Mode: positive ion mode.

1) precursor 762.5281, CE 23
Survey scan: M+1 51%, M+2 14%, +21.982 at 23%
579.5256, 999 | 623.5026, 586 | 184.0733, 333 C5H15NO4P+ | 578.5220, 202 | 577.5186, 161 C37H69O4+ loss of C3H8NO6P | 500.3935, 60 C28H54NO6+ | 581.4547, 34 | 705.4465, 29 | 624.5075, 25 | 580.5297, 23
Annotation?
C40H77NO10P+; most likely C40H76NO10P as [M+H]+. No structure assigned. Class: Glycerophospholipids. Elutes at 6.9 min.

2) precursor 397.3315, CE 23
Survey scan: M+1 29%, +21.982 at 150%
397.3316, 999 C24H45O4+ (precursor) | 155.1431, 135 C10H19O+ | 127.1117, 118 C8H15O+ | 81.0699, 88 C6H9+ | 202.0779, 84 | 57.0699, 73 C4H9+ | 71.0855, 34 C5H11+ | 109.1012, 32 C8H13+ | 95.0856, 24 C7H11+ | 99.0805, 18 C6H11O+
Best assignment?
Ion formula C24H45O4+; adduct and structure open. Possibly formed in the source. Elutes at 6.5 min.

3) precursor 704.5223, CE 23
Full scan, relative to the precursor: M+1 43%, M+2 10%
184.0733, 999 C5H15NO4P+ | 185.0770, 343 | 186.0777, 283 | 187.0815, 36
Identity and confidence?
[M+H]+ of PC 30:1, C38H74NO8P. This ion alone may not settle the call. Elutes at 6.5 min.

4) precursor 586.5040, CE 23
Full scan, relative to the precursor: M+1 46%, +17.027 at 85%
397.3314, 999 C24H45O4+ loss of C10H23NO2 | 425.3624, 599 C26H49O4+ loss of C8H19NO2 | 89.0597, 222 | 133.0862, 208 | 369.3001, 195 C22H41O4+ | 292.1594, 106 | 172.9148, 87
Identity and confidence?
Tentative composition C34H68NO6+. Elutes at 6.8 min.

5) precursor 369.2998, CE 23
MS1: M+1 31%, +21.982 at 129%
369.2997, 999 C22H41O4+ (precursor) | 127.1116, 251 C8H15O+ | 57.0699, 125 C4H9+ | 81.0698, 69 C6H9+ | 109.1010, 33 C8H13+ | 99.0804, 33 C6H11O+ | 225.1848, 11 C14H25O2+ loss of C8H16O2 | 67.0542, 11 C5H7+ | 155.1429, 10 C10H19O+ | 71.0854, 10
Best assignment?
Ion formula C22H41O4+; adduct and structure open. Class: Fatty Acyls. Elutes at 6.7 min.

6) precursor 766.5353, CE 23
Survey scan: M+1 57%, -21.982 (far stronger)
766.5321, 999 C41H78NNaO8P+ (precursor) | 707.4617, 730 C38H69NaO8P+ loss of C3H9N | 184.0733, 661 | 583.4694, 554 | 146.9818, 169 C2H5NaO4P+ | 625.5103, 168 | 86.0964, 86 C5H12N+ | 561.4880, 83 C36H65O4+ | 708.4651, 43 | 624.5086, 32 C35H72NNaO4P+ loss of C6H6O4
Which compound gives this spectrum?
Ion formula C41H78NNaO8P+; adduct and structure open. Class: Glycerophospholipids. Elutes at 6.9 min.

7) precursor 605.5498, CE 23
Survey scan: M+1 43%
605.5494, 999 C39H73O4+ (precursor) | 265.2525, 40 C18H33O+ | 95.0855, 26 C7H11+ | 267.2680, 23 C18H35O+ | 97.1011, 19 C7H13+ | 83.0855, 19 C6H11+ | 81.0698, 18 C6H9+ | 109.1011, 17 C8H13+ | 71.0855, 14 C5H11+ | 123.1168, 12 C9H15+
Best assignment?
Ion formula C39H73O4+; adduct and structure open. Class: Glycerolipids. Elutes at 7.2 min.

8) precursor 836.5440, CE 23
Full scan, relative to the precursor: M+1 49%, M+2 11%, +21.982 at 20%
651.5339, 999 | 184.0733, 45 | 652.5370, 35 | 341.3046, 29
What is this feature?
Fragments are those of a phosphatidylserine. Mass fits PS 40:6, C46H78NO10P, as [M+H]+. Elutes at 6.9 min.

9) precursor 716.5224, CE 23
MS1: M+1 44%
184.0733, 999 C5H15NO4P+ | 577.5098, 848 | 576.5067, 160 | 575.5036, 83 C37H67O4+ loss of C2H8NO4P | 185.0768, 41
Identity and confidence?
Ion formula C39H75NO8P+; adduct and structure open. Class: Glycerophospholipids. Elutes at 7.1 min.

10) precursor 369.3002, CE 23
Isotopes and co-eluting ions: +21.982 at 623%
369.2998, 999 C22H41O4+ (precursor) | 127.1117, 239 C8H15O+ | 57.0699, 144 C4H9+ | 81.0698, 73 C6H9+ | 202.0777, 55 | 109.1010, 29 C8H13+ | 99.0803, 27 C6H11O+ | 71.0854, 16 C5H11+ | 225.1851, 14 C14H25O2+ loss of C8H16O2 | 155.1433, 14 C10H19O+
What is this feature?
Ion formula C22H41O4+; adduct and structure open. Class: Fatty Acyls. Possibly formed in the source. Elutes at 6.5 min.

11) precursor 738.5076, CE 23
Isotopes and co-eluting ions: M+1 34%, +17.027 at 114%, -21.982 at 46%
597.4872, 999 C39H65O4+ loss of C2H8NO4P | 311.2580, 155 C19H35O3+ | 184.0734, 42 | 598.4884, 27 | 203.0806, 24
What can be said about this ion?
Fragments are those of a phosphatidylethanolamine. Mass fits PE 36:5, C41H72NO8P, as [M+H]+. Only the total of carbons and double bonds is known. Elutes at 6.8 min.

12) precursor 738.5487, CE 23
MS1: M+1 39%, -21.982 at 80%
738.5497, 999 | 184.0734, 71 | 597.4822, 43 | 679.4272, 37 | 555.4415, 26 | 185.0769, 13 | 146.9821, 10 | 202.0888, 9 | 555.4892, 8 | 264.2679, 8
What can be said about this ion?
No confident match or formula. Elutes at 6.7 min.

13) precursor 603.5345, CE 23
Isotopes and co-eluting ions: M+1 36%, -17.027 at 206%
603.5341, 999 C39H71O4+ (precursor) | 341.3049, 140 C21H41O3+ | 265.2524, 46 C18H33O+ | 95.0854, 40 C7H11+ | 81.0699, 30 C6H9+ | 97.1011, 23 C7H13+ | 109.1010, 22 C8H13+ | 83.0855, 21 C6H11+ | 121.1010, 16 C9H13+ | 245.2264, 15 C18H29+
Annotation?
Ion formula C39H71O4+; adduct and structure open. Class: Glycerolipids. Elutes at 6.9 min.

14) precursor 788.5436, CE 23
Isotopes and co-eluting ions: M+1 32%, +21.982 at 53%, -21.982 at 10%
603.5339, 999 C39H71O4+ loss of C3H8NO6P | 184.0733, 73 | 647.5021, 69 C36H72O7P+ loss of C6H7NO3 | 604.5376, 42 | 728.5182, 27 | 265.2523, 21
Best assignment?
Level 3: PS 36:2 | C42H78NO10P | [M+H]+. Elutes at 6.9 min.

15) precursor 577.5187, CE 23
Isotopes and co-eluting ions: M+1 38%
577.5186, 999 C37H69O4+ (precursor) | 95.0855, 33 C7H11+ | 265.2526, 31 C18H33O+ | 239.2368, 28 C16H31O+ | 109.1011, 23 C8H13+ | 81.0698, 21 C6H9+ | 83.0855, 19 C6H11+ | 97.1011, 17 C7H13+ | 71.0855, 16 C5H11+ | 85.1011, 12 C6H13+
What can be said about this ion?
Ion formula C37H69O4+; adduct and structure open. Class: Glycerolipids. Elutes at 6.7 min.

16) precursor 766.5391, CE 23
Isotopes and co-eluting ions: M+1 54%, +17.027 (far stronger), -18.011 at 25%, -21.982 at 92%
625.5180, 999 C41H69O4+ loss of C2H8NO4P | 184.0733, 176 C5H15NO4P+ | 339.2895, 90 C21H39O3+ | 626.5219, 41
Identity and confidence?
Ion formula C43H77NO8P+; adduct and structure open. Class: Glycerophospholipids. Elutes at 7.2 min.

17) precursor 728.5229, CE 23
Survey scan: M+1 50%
184.0729, 999 C5H15NO4P+ | 185.0767, 22
What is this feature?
C40H75NO8P+; most likely C40H74NO8P as [M+H]+. No structure assigned. Class: Glycerophospholipids. Elutes at 6.6 min.

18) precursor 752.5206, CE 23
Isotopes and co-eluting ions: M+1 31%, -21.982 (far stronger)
752.5189, 999 C40H76NNaO8P+ (precursor) | 693.4459, 687 C37H67NaO8P+ loss of C3H9N | 569.4538, 518 | 146.9817, 130 C2H5NaO4P+ | 184.0733, 84 | 547.4715, 77 C35H63O4+ | 86.0971, 76 C5H12N+ | 694.4491, 23 | 577.5187, 18 | 264.2687, 17
Which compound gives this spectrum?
C40H76NNaO8P+; most likely C40H76NO8P as [M+Na]+. No structure assigned. Class: Glycerophospholipids. Elutes at 6.8 min.

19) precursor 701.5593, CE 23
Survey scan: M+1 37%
184.0730, 999 C5H15NO4P+ | 642.4159, 32 | 701.5596, 27 C39H78N2O6P+ (precursor)
What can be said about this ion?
Lipid: SM 34:2;O2 (C39H77N2O6P, [M+H]+). Elutes at 6.6 min.

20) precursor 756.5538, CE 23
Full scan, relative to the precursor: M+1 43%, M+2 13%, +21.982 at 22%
184.0731, 999 C5H15NO4P+ | 185.0768, 133 | 299.0618, 30 | 429.0887, 20
Which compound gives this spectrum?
[M+H]+ of PC 34:3, C42H78NO8P (rule-based lipid annotation). Elutes at 6.8 min.

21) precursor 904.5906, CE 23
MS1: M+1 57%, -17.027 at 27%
627.5352, 999 C41H71O4+ | 286.9899, 507 | 327.0274, 268 | 819.5139, 189 | 726.5058, 162 C40H73NO8P+ loss of C7H14O5 | 700.4921, 150 C38H71NO8P+ | 309.0173, 136 | 727.5057, 125 C44H72O6P+ loss of C3H15NO7 | 175.9441, 120 | 154.9297, 118
What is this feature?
Fragments are those of a phosphatidylinositol. Mass fits PI 38:4, C47H83O13P, as [M+NH4]+. Elutes at 6.6 min.

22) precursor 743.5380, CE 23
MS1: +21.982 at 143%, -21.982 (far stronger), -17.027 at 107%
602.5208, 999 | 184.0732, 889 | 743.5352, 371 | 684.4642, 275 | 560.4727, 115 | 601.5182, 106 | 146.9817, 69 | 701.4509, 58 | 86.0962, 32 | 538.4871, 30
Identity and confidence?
Not annotated. Elutes at 7.2 min.

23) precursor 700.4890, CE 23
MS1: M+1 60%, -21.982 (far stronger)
700.4869, 999 C36H72NNaO8P+ (precursor) | 641.4143, 740 C33H63NaO8P+ loss of C3H9N | 184.0733, 490 | 517.4226, 376 C31H58NaO4+ loss of C5H14NO4P | 146.9818, 253 C2H5NaO4P+ | 86.0964, 107 C5H12N+ | 495.4418, 107 C31H59O4+ | 641.4728, 86 | 559.4702, 34 | 517.4714, 33
Annotation?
[M+Na]+ of C36H72NO8P. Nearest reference: PC 28:0; the fit is partial. Class: phosphatidylcholine. Elutes at 6.6 min.

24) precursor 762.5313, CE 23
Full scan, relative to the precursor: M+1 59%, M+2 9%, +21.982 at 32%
577.5184, 999 C37H69O4+ loss of C3H8NO6P | 621.4869, 549 | 184.0732, 119 C5H15NO4P+ | 578.5223, 38 | 622.4895, 28
Annotation?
C40H77NO10P+; most likely C40H76NO10P as [M+H]+. No structure assigned. Class: Glycerophospholipids. Elutes at 6.8 min.

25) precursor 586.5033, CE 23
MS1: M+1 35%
397.3310, 999 C24H45O4+ loss of C10H23NO2 | 425.3618, 899 C26H49O4+ loss of C8H19NO2 | 369.2983, 239 | 569.4255, 177 | 133.0856, 158 | 137.0913, 136 | 338.8099, 132 | 117.0908, 122 C6H13O2+ | 154.1916, 117 | 199.2061, 117 C13H27O+
What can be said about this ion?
C34H68NO6+; most likely C34H64O6 as [M+NH4]+. No structure assigned. Class: Glycerolipids. Elutes at 7.2 min.

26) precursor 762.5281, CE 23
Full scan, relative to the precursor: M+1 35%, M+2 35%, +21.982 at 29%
623.5026, 999 C37H70NO4P+• | 579.5252, 189 | 184.0733, 134 C5H15NO4P+ | 339.2892, 132 C21H39O3+ | 578.5218, 61 | 624.5058, 37 | 500.3944, 32 | 577.5176, 30 | 337.2739, 26
Identity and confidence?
C40H77NO10P+; most likely C40H76NO10P as [M+H]+. No structure assigned. Class: Glycerophospholipids. Elutes at 7.0 min.

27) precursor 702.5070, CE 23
184.0733, 999 C5H15NO4P+ | 702.5000, 82 C38H73NO8P+ (precursor) | 185.0770, 81
What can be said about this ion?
[M+H]+ of PC 30:2, C38H72NO8P. Elutes at 6.6 min.

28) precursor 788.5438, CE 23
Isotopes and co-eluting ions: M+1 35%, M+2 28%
603.5341, 999 C39H71O4+ loss of C3H8NO6P | 647.5014, 47 C36H72O7P+ loss of C6H7NO3 | 604.5383, 37 | 184.0732, 34
Which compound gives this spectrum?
[M+H]+ of PS 36:2, C42H78NO10P (rule-based lipid annotation). Elutes at 7.0 min.

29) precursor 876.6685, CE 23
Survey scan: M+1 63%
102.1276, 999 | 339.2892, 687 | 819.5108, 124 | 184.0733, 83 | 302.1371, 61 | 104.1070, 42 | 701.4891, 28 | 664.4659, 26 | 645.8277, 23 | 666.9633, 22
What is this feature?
Not annotated. Elutes at 6.5 min.

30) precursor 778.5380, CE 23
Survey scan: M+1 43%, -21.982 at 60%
184.0733, 999 C5H15NO4P+ | 778.5319, 171 C44H77NO8P+ (precursor) | 719.4603, 27
What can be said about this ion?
C44H77NO8P+; most likely C44H76NO8P as [M+H]+. No structure assigned. Class: Glycerophospholipids. Elutes at 6.7 min.

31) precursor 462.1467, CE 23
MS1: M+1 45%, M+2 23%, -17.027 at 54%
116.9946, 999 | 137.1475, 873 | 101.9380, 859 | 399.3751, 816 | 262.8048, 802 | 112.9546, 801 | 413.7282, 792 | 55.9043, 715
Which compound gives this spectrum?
Unassigned. Elutes at 6.7 min.

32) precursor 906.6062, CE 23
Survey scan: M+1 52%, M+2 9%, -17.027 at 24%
629.5494, 999 C41H73O4+ | 355.0701, 185 | 429.0900, 139 | 184.0734, 106 | 104.1070, 74 | 725.5594, 74 | 789.0468, 71 | 430.0889, 69 C17H21NO10P+ | 752.5191, 68 | 286.9914, 65
What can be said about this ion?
Fragments are those of a phosphatidylinositol. Mass fits PI 38:3, C47H85O13P, as [M+NH4]+. Only the total of carbons and double bonds is known. Elutes at 6.8 min.

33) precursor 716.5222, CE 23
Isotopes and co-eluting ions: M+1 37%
184.0733, 999 C5H15NO4P+ | 716.5236, 207 C39H75NO8P+ (precursor) | 657.3885, 57 | 202.0779, 28
What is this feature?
C39H75NO8P+; most likely C39H74NO8P as [M+H]+. No structure assigned. Class: Glycerophospholipids. Elutes at 6.5 min.

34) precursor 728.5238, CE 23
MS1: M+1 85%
184.0732, 999 C5H15NO4P+ | 710.5640, 550 | 669.4948, 217 | 728.5172, 159 C40H75NO8P+ (precursor) | 711.5605, 154 | 668.4895, 90 | 545.5018, 38 | 544.4957, 37 | 209.0733, 22 | 543.4916, 22
What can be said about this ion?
Level 3: PC 32:3 | C40H74NO8P | [M+H]+. Elutes at 6.8 min.

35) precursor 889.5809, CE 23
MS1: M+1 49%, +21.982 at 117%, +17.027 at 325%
629.5493, 999 C41H73O4+ | 603.5351, 41 C39H71O4+ | 339.2892, 30 | 184.0734, 27 | 630.5554, 24 | 365.3044, 21
Best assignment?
[M+H]+ of PI 38:3, C47H85O13P. Elutes at 6.9 min.

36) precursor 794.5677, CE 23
184.0732, 999 C5H15NO4P+ | 794.5673, 165 C45H81NO8P+ (precursor) | 653.5356, 35 | 609.5604, 26
Identity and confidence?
C45H81NO8P+; most likely C45H80NO8P as [M+H]+. No structure assigned. Class: Glycerophospholipids. Elutes at 7.2 min.

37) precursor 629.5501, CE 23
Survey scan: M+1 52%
629.5495, 999 C41H73O4+ (precursor) | 265.2523, 37 C18H33O+ | 95.0855, 33 C7H11+ | 81.0699, 28 C6H9+ | 291.2682, 25 C20H35O+ | 109.1011, 24 C8H13+ | 121.1011, 17 C9H13+ | 67.0542, 17 C5H7+ | 97.1010, 16 C7H13+ | 83.0854, 16 C6H11+
What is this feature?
Ion formula C41H73O4+; adduct and structure open. Class: Glycerolipids. Elutes at 6.9 min.

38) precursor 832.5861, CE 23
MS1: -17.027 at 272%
184.0733, 999 C5H15NO4P+ | 832.5851, 166 C48H83NO8P+ (precursor) | 355.0703, 55
What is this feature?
PC 40:7, C48H82NO8P, [M+H]+; phosphatidylcholine by its class-specific fragments. Elutes at 7.1 min.

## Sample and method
Sample origin: Homo sapiens
Mass spectrometer: Thermo Orbitrap Exploris 240
Run details: treatment: HCMV infection (TB40/E-GFP); strain: HFF-hTERT fibroblasts; time: 72 hours post infection; material: cultured fibroblast cells
Study: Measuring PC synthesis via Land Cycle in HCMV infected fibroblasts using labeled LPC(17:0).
